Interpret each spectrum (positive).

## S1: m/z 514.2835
126.0219 100 C2H8NO3S+
335.2361 79 C24H31O+
478.2614 79 C26H40NO5S+
72.0813 75 C4H10N+
70.0656 53 C4H8N+
86.0968 51 C5H12N+
460.2501 48
95.0858 47 C7H11+
353.2465 42 C24H33O2+
105.0701 37 C8H9+
81.0703 33 C6H9+
84.0812 33 C5H10N+
157.1010 32 C12H13+
496.2718 29 C26H42NO6S+
93.0702 29 C7H9+
84.0448 28 C4H6NO+
307.2415 28 C23H31+
159.1166 27 C12H15+
317.2260 24 C24H29+
107.0857 24 C8H11+
209.1320 23 C16H17+
197.1321 23 C15H17+
479.2620 22
199.1480 21 C15H19+
145.1010 21 C11H13+
147.1165 21 C11H15+
119.0856 21 C9H11+
183.1166 20 C14H15+
Annotation: Composition C26H44NO7S+; not identified further. Class: Steroids and steroid derivatives. Estimated probability 0.91. RT = 2.5 min.
Chance of each structure for C26H43NO7S [M+H]+: 7-oxo-taurodeoxycholate, CC(CCC(=O)NCCS(=O)(=O)O)C1CCC2C3C(=O)CC4CC(O)CCC4(C)C3CC(O)C12C 0.10 | CC(CCC(=O)NCCS(=O)(=O)O)C1CCC2C3C(=O)C(O)C4CC(O)CCC4(C)C3CCC12C (in silico) 0.04 | something else 0.86

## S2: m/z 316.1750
70.0656 100 C4H8N+
85.0288 53 C4H5O2+
86.0967 47 C5H12N+
84.0812 45 C5H10N+
316.1743 30 precursor
84.0448 26 C4H6NO+
72.0813 25 C4H10N+
172.9522 24
214.9624 21
154.9409 19
129.1022 18
116.0707 12 C5H10NO2+
81.0703 11 C6H9+
110.0713 11
109.0648 9 C7H9O+
60.0451 9 C2H6NO+
55.0549 8 C4H7+
88.0397 8 C3H6NO2+
67.0548 8 C5H7+
102.0554 7 C4H8NO2+
257.1000 7
84.9600 5
56.0502 5 C3H6N+
70.9452 4
69.0703 4 C5H9+
91.0545 4 C7H7+
196.9520 4
137.0596 4 C8H9O2+
Annotation: acylcarnitine; CAR 8:2;O2; C15H25NO6; [M+H]+. RT = 1.7 min

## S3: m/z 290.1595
85.0288 100 C4H5O2+
290.1589 81 precursor
111.0441 36 C6H7O2+
60.0814 17 C3H10N+
101.0599 16 C5H9O2+
129.0545 13 C6H9O3+
213.0755 10 C10H13O5+
231.0857 9 C10H15O6+
83.0495 8 C5H7O+
55.0549 7 C4H7+
120.0807 6
144.1015 5 C7H14NO2+
70.0657 4
86.0320 4
86.0967 4
147.0649 4
84.0812 4
268.8909 3
166.0858 3
72.0813 3
57.0342 2 C3H5O+
112.0475 2
159.0270 2
Annotation: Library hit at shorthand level: CAR 6:1;O2 | C13H23NO6 | [M+H]+. The places of the oxygens and of any double bond are not determined. Class: acylcarnitine. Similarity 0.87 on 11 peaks. RT = 0.7 min

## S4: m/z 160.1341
114.1278 100 C7H16N+
118.0651 13
69.0704 12 C5H9+
114.0915 10 C6H12NO+
86.0967 9 C5H12N+
72.0813 8 C4H10N+
115.1311 8
55.0549 7 C4H7+
84.0448 6 C4H6NO+
132.0807 6
103.0392 5
60.0814 5 C3H10N+
97.1014 4
95.0162 4
55.9350 4
116.0706 3
85.0288 3
128.9506 3
160.1328 3 precursor
72.0448 3
61.0403 2
105.0701 2
114.0551 2
56.0501 2
102.0916 2
144.0656 2
Annotation: Composition C8H18NO2+; not identified further. Class: Carboxylic acids and derivatives. Estimated probability 1.00. RT = 2.2 min

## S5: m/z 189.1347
72.0813 100 C4H10N+
70.0656 97 C4H8N+
84.0811 93 C5H10N+
147.0247 89
119.0301 52
100.0759 52 C5H10NO+
189.1344 44 precursor
130.0861 37 C6H12NO2+
116.0706 34 C5H10NO2+
74.0718 32
60.0814 23 C3H10N+
101.0198 22
171.1489 22
161.0518 21
144.1129 19 C6H14N3O+
129.0144 16
137.0405 14
84.0448 13 C4H6NO+
148.0258 13
129.0032 12
165.0354 11
170.0630 10
126.0912 10
129.1022 9 C6H13N2O+
149.0215 9
117.1022 9 C5H13N2O+
130.0350 9
101.0089 8
Annotation: Composition C7H17N4O2+; not identified further. Class: Carboxylic acids and derivatives. Estimated probability 0.99. RT = 0.3 min

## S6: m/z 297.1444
297.1436 100 precursor
192.1017 61 C11H14NO2+
70.0657 52 C4H8N+
84.0812 28 C5H10N+
276.0750 23
280.1168 23 C14H18NO5+
69.0705 21 C5H9+
126.0549 21 C6H8NO2+
86.0968 21 C5H12N+
136.0615 18 C4H10NO4+
81.0703 17 C6H9+
210.1123 16 C11H16NO3+
120.0809 16 C8H10N+
55.0550 14 C4H7+
262.1070 14 C14H16NO4+
234.1121 13 C13H16NO3+
57.0706 12 C4H9+
84.0449 12 C4H6NO+
67.0548 12 C5H7+
95.0857 12 C7H11+
83.0859 11 C6H11+
72.0813 11 C4H10N+
194.1176 11 C11H16NO2+
110.0714 11
91.0545 10 C7H7+
255.1330 9 C12H19N2O4+
172.9523 9
258.0653 9
Annotation: Tentative composition C14H21N2O5+. Estimated probability 0.52. RT = 1.0 min

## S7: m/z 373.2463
86.0968 100 C5H12N+
70.0657 36 C4H8N+
143.1177 28 C7H15N2O+
203.1388 22 C9H19N2O3+
72.0813 16 C4H10N+
243.1331 14 C11H19N2O4+
132.1018 14 C6H14NO2+
171.1125 13 C8H15N2O2+
84.0448 12 C4H6NO+
84.0812 12 C5H10N+
242.1496 10 C11H20N3O3+
215.1387 10 C10H19N2O3+
120.0807 7 C8H10N+
69.0704 6 C5H9+
102.0552 6 C4H8NO2+
75.0558 6 C2H7N2O+
129.1021 6 C6H13N2O+
245.1857 5 C12H25N2O3+
197.1291 5 C10H17N2O2+
87.1001 4
243.0875 4
146.1175 4 C7H16NO2+
201.1227 4 C9H17N2O3+
56.0501 4 C3H6N+
85.0289 4
116.0708 4
110.0712 3
357.1176 3
Annotation: Ion C17H33N4O5+, likely [M+H]+ of C17H32N4O5; structure open. Estimated probability 0.96. RT = 2.3 min

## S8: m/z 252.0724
252.0722 100 precursor
162.0773 75 C7H8N5+
136.0617 42 C5H6N5+
192.0514 32 C7H6N5O2+
188.0565 17 C8H6N5O+
148.0616 11
206.0670 11 C8H8N5O2+
234.0614 9 C9H8N5O3+
70.0657 8
120.0808 7
84.0812 6
121.0509 6 C5H5N4+
137.0458 6 C5H5N4O+
135.0666 5 C6H7N4+
148.1119 5
163.0818 5
160.0617 5
86.0969 4
60.0451 3 C2H6NO+
172.9525 3
193.0548 3
166.0859 3
81.0704 3
137.0657 2
95.0858 2
72.0813 2
67.0547 2
69.0705 2
Annotation: Composition C9H10N5O4+; not identified further. Class: Carboxylic acids and derivatives. Estimated probability 1.00. RT = 0.9 min

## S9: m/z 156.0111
108.0445 100 C6H6NO+
92.0498 71 C6H6N+
65.0391 42 C5H5+
110.0600 33
110.0713 26
68.0500 22 C4H6N+
113.9637 11 C3NO2S+
72.9376 10
156.0111 8 precursor
109.0478 7
80.0499 7 C5H6N+
109.1012 4
93.0530 4
67.0547 4
131.9741 4
96.0446 4
70.0657 4
79.0183 3
112.0758 3
69.0704 2
84.0812 2
81.0703 2
90.9480 2
86.0967 2
78.0343 2
95.0856 2
120.0555 2
95.0608 2
Annotation: Sulfanilic acid, Nc1ccc(S(=O)(=O)O)cc1; C6H7NO3S, [M+H-H2O]+. No standard was run. Class: Benzene and substituted derivatives. Estimated probability 0.95. RT = 2.4 min.
Chance of each structure for C6H7NO3S [M+H-H2O]+: Sulfanilic acid, Nc1ccc(S(=O)(=O)O)cc1 0.95 | something else 0.05

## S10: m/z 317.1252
299.1130 100 C15H15N4O3+
228.1127 29 C13H14N3O+
214.0971 27 C12H12N3O+
300.1162 18
317.1236 16 precursor
99.0795 13
81.0693 13 C6H9+
285.0975 11 C14H13N4O3+
198.1023 11 C12H12N3+
274.1180 10 C14H16N3O3+
196.0866 9 C12H10N3+
159.0915 9 C10H11N2+
197.0945 8
212.0815 8 C12H10N3O+
213.0892 6
185.0945 5
86.0957 5 C5H12N+
181.0632 5
229.1161 5
183.0913 5 C12H11N2+
268.0947 5
229.0846 4
184.0856 3
186.1025 3
70.0647 3
215.1007 3
173.1061 3
171.0912 3
Annotation: Ion C15H17N4O4+, likely [M+H]+ of C15H16N4O4; structure open. Class: Pteridines and derivatives. Estimated probability 0.92. RT = 2.4 min

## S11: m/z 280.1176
262.1065 100 C14H16NO4+
120.0807 99 C8H10N+
234.1118 95 C13H16NO3+
280.1171 81 precursor
91.0545 65 C7H7+
87.0318 43
132.0806 41 C9H10N+
70.0656 37 C4H8N+
130.0650 37 C9H8N+
131.0575 31
72.0813 29 C4H10N+
123.0791 29
136.0614 28 C4H10NO4+
156.0804 27 C11H10N+
84.0811 27 C5H10N+
103.0544 25 C8H7+
174.9684 24
144.0806 21 C10H10N+
149.0230 21 C8H5O3+
136.0754 20 C8H10NO+
85.0287 19 C4H5O2+
116.0706 19 C5H10NO2+
105.0701 19 C8H9+
216.1018 17 C13H14NO2+
86.0968 16 C5H12N+
198.0914 16 C13H12NO+
81.0703 16 C6H9+
79.0547 15 C6H7+
Annotation: Composition C14H18NO5+; not identified further. Class: Carboxylic acids and derivatives. Estimated probability 0.99. RT = 0.8 min.
Chance of each structure for C14H19NO6 [M+H-H2O]+: O=C(O)C(Cc1ccccc1)NCC(=O)C(O)C(O)CO 0.27 | O=C(O)C(Cc1ccccc1)NCC1(O)OCC(O)C1O 0.11 | something else 0.62

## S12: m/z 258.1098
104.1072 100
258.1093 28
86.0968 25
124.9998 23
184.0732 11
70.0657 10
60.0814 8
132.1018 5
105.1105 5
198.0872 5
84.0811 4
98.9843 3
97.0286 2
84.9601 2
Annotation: Not annotated. RT = 0.5 min

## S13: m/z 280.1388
262.1279 100 C11H20NO6+
84.0812 46 C5H10N+
162.1122 42 C7H16NO3+
216.1226 39 C10H18NO4+
72.0813 39 C4H10N+
244.1176 29 C11H18NO5+
81.0340 25 C5H5O+
97.0286 20 C5H5O2+
246.0775 17
118.0863 17 C5H12NO2+
221.0178 16
104.1072 14 C5H14NO+
198.1123 14 C10H16NO3+
130.0860 14 C6H12NO2+
86.0968 12 C5H12N+
85.0288 12 C4H5O2+
84.0448 12 C4H6NO+
150.0771 11 C5H12NO4+
87.0318 11
243.0969 11
130.0497 11 C5H8NO3+
263.1311 10
102.0916 10 C5H12NO+
264.0868 10
128.0707 9 C6H10NO2+
69.0340 8 C4H5O+
234.1330 8 C10H20NO5+
133.0318 8
Annotation: Ion C11H22NO7+, likely [M+H]+ of C11H21NO7; structure open. Estimated probability 0.97. RT = 0.4 min.
Chance of each structure for C11H21NO7 [M+H]+: N-(1-Deoxy-1-fructosyl)valine, CC(C)C(NCC1(O)OC(CO)C(O)C1O)C(=O)O 0.07 | CC(C)C(N)C(=O)OCC(=O)C(O)C(O)C(O)CO 0.07 | N-(1-deoxy-fructopyranos-1-yl)-valine betaine, CC(C)C(NCC1(O)OCC(O)C(O)C1O)C(=O)O 0.07 | CC(C)C(NCC(=O)C(O)C(O)C(O)CO)C(=O)O 0.06 | CC(C)C(N)C(=O)OCC1(O)OC(CO)C(O)C1O 0.03 | something else 0.70

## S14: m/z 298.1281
280.1171 100 C14H18NO5+
166.0722 89 C5H12NO5+
234.1118 56 C13H16NO3+
262.1067 55 C14H16NO4+
120.0808 46 C8H10N+
202.1071 46 C9H16NO4+
136.0616 40 C4H10NO4+
132.0807 30 C9H10N+
91.0545 27 C7H7+
70.0656 18 C4H8N+
87.0318 18
130.0650 17 C9H8N+
131.0579 15
86.0968 15 C5H12N+
281.1207 14
156.0806 13 C11H10N+
103.0544 12 C8H7+
216.1013 12 C13H14NO2+
144.0805 11 C10H10N+
252.1223 11 C13H18NO4+
152.0564 11 C4H10NO5+
84.0812 10 C5H10N+
85.0288 9 C4H5O2+
105.0701 9 C8H9+
134.0811 9 C5H12NO3+
263.1097 8
198.0910 8 C13H12NO+
97.0287 8 C5H5O2+
Annotation: Ion C14H20NO6+, likely [M+H]+ of C14H19NO6; structure open. Class: Carboxylic acids and derivatives. Estimated probability 0.94. RT = 0.5 min.
Chance of each structure for C14H19NO6 [M+H]+: O=C(O)C(Cc1ccccc1)NCC(=O)C(O)C(O)CO 0.17 | O=C(O)C(Cc1ccccc1)NCC1(O)OCC(O)C1O 0.14 | something else 0.69

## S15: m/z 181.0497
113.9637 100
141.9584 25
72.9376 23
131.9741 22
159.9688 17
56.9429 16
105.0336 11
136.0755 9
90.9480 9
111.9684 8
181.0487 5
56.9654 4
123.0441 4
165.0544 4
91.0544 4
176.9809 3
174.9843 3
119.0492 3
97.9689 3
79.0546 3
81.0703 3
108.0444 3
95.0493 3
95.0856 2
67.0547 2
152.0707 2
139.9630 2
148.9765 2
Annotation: Unassigned. RT = 1.9 min

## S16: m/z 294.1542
120.0808 100 C8H10N+
70.0657 78 C4H8N+
84.0812 36 C5H10N+
86.0968 34 C5H12N+
276.1437 31 C12H22NO6+
72.0813 25 C4H10N+
84.0448 22 C4H6NO+
116.0706 19 C5H10NO2+
85.0288 16 C4H5O2+
81.0703 15 C6H9+
258.1329 15 C12H20NO5+
95.0858 14 C7H11+
129.1020 14
55.0549 12 C4H7+
172.9522 11
97.0286 11 C5H5O2+
69.0704 10 C5H9+
230.1384 10 C11H20NO4+
132.1018 10 C6H14NO2+
130.0498 10 C5H8NO3+
154.9413 9
88.0396 9 C3H6NO2+
67.0548 9 C5H7+
148.0600 8 C5H10NO4+
104.1070 8 C5H14NO+
292.1639 8
277.1424 8
56.9654 8
Annotation: Composition C12H24NO7+; not identified further. Estimated probability 0.98. RT = 0.7 min

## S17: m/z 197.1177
109.1013 100 C8H13+
127.1117 23 C8H15O+
69.0704 12 C5H9+
67.0548 10 C5H7+
110.1046 8
71.0496 4
81.0703 4
179.1064 3
95.0858 2
91.0545 2
95.0493 2
137.0958 2
107.0856 2
Annotation: Composition C11H17O3+; not identified further. Estimated probability 0.98. RT = 2.4 min

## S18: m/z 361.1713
70.0657 100 C4H8N+
86.0968 92 C5H12N+
84.0448 44 C4H6NO+
84.0811 42 C5H10N+
72.0813 22 C4H10N+
129.1021 20 C6H13N2O+
136.0618 19
130.0500 16 C5H8NO3+
85.0288 14 C4H5O2+
88.0396 14 C3H6NO2+
230.0761 13
132.1017 13 C6H14NO2+
243.1336 11 C11H19N2O4+
140.0684 10
69.0705 10 C5H9+
115.0504 10 C4H7N2O2+
87.0558 9 C3H7N2O+
74.0607 9 C3H8NO+
102.0553 9 C4H8NO2+
57.0705 8 C4H9+
110.0716 8 C5H8N3+
116.0707 8 C5H10NO2+
95.0860 8 C7H11+
56.0502 8 C3H6N+
185.0554 7 C7H9N2O4+
60.0452 7 C2H6NO+
97.0285 7 C5H5O2+
130.0650 6 C9H8N+
Annotation: Ion C14H25N4O7+, likely [M+H]+ of C14H24N4O7; structure open. Estimated probability 0.92. RT = 1.1 min

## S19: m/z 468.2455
70.0657 100 C4H8N+
84.0812 17 C5H10N+
155.0816 14 C7H11N2O2+
468.2386 14
127.0865 13 C6H11N2O+
84.0449 11 C4H6NO+
129.1020 10 C6H13N2O+
86.0967 9 C5H12N+
112.0507 8 C4H6N3O+
152.0567 8 C5H6N5O+
353.1810 8 C16H25N4O5+
116.0707 7 C5H10NO2+
72.0813 6 C4H10N+
171.1121 4
126.0549 4 C6H8NO2+
60.0451 4
215.1377 3
136.0620 3
110.0713 3
81.0338 3
98.0600 2
112.0869 2
71.0688 2
102.0551 2
246.0285 2
130.0646 2
167.1170 2
Annotation: Ion C21H34N5O7+, likely [M+H]+ of C21H33N5O7; structure open. Class: Polypeptides. Estimated probability 0.90. RT = 1.2 min.
Chance of each structure for C21H33N5O7 [M+H]+: CC(O)C(NC(=O)C1CCCN1C(=O)CNC(=O)C1CCCN1)C(=O)N1CCCC1C(=O)O (in silico) 0.19 | something else 0.81

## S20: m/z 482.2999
70.0656 100 C4H8N+
72.0813 25 C4H10N+
84.0811 22 C5H10N+
86.0967 20 C5H12N+
197.1281 15 C10H17N2O2+
129.1021 14 C6H13N2O+
169.1332 14 C9H17N2O+
383.2280 12 C18H31N4O5+
84.0448 9 C4H6NO+
110.0714 9 C5H8N3+
98.0603 8 C5H8NO+
286.1751 6 C13H24N3O4+
482.2970 5 precursor
120.0807 5 C8H10N+
71.0690 4
126.0548 4
102.0552 3
56.0501 3
55.0549 3
74.0605 2
384.2309 2
127.0863 2
60.0450 2
116.0706 2
136.0755 2
159.0915 2
Annotation: Ion C23H40N5O6+, likely [M+H]+ of C23H39N5O6; structure open. Class: Polypeptides. Estimated probability 0.91. RT = 2.2 min.
Chance of each structure for C23H39N5O6 [M+H]+: CC(NC(=O)C(NC(=O)C1CCCN1C(=O)C1CCCN1C(=O)C(N)C(C)C)C(C)C)C(=O)O (in silico) 0.17 | something else 0.83

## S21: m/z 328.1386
70.0657 100 C4H8N+
120.0808 50 C8H10N+
166.0860 36 C9H12NO2+
84.0812 22 C5H10N+
86.0968 22 C5H12N+
85.0288 21 C4H5O2+
208.0965 17 C11H14NO3+
162.0914 15 C10H12NO+
84.0447 14 C4H6NO+
105.0701 14 C8H9+
310.1278 12 C15H20NO6+
110.0713 12
60.0450 12 C2H6NO+
72.0813 12 C4H10N+
213.1228 12
292.1172 12 C15H18NO5+
116.0708 11 C5H10NO2+
91.0545 11 C7H7+
129.1024 11
134.0962 9 C9H12N+
132.0809 9 C9H10N+
211.1435 8
328.1342 8
144.0808 7 C10H10N+
103.0547 7 C8H7+
127.0865 7
69.9877 6
264.1226 6 C14H18NO4+
Annotation: Ion C15H22NO7+, likely [M+H]+ of C15H21NO7; structure open. Estimated probability 0.94. RT = 1.2 min.
Chance of each structure for C15H21NO7 [M+H]+: O=CC(NC(Cc1ccccc1)C(=O)O)C(O)C(O)C(O)CO 0.22 | O=C(O)C(Cc1ccccc1)NC1OC(CO)C(O)C(O)C1O (in silico) 0.08 | something else 0.70

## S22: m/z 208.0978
120.0808 100 C8H10N+
105.0701 41 C8H9+
166.0860 22 C9H12NO2+
76.0398 16 C2H6NO2+
162.0910 10 C10H12NO+
121.0842 7
84.9601 6
91.0545 6 C7H7+
106.0732 4
93.0701 3
79.0546 3
81.0703 3
133.0650 3
67.0548 3
103.0544 3
73.0653 2
95.0858 2
55.0550 2
208.0963 2 precursor
107.0857 2
83.0858 2
107.0493 2
Annotation: Ion C11H14NO3+, likely [M+H]+ of C11H13NO3; structure open. Estimated probability 0.80. RT = 2.4 min

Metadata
Species: Mus musculus
MS platform: Q Exactive Plus
Sample: treatment: infected, carnitine; health: acute Chagas disease; time: 17 days after infection; strain: C3H/HeJ; material: liver; method: C8 column, positive mode, Q Exactive Plus
Study: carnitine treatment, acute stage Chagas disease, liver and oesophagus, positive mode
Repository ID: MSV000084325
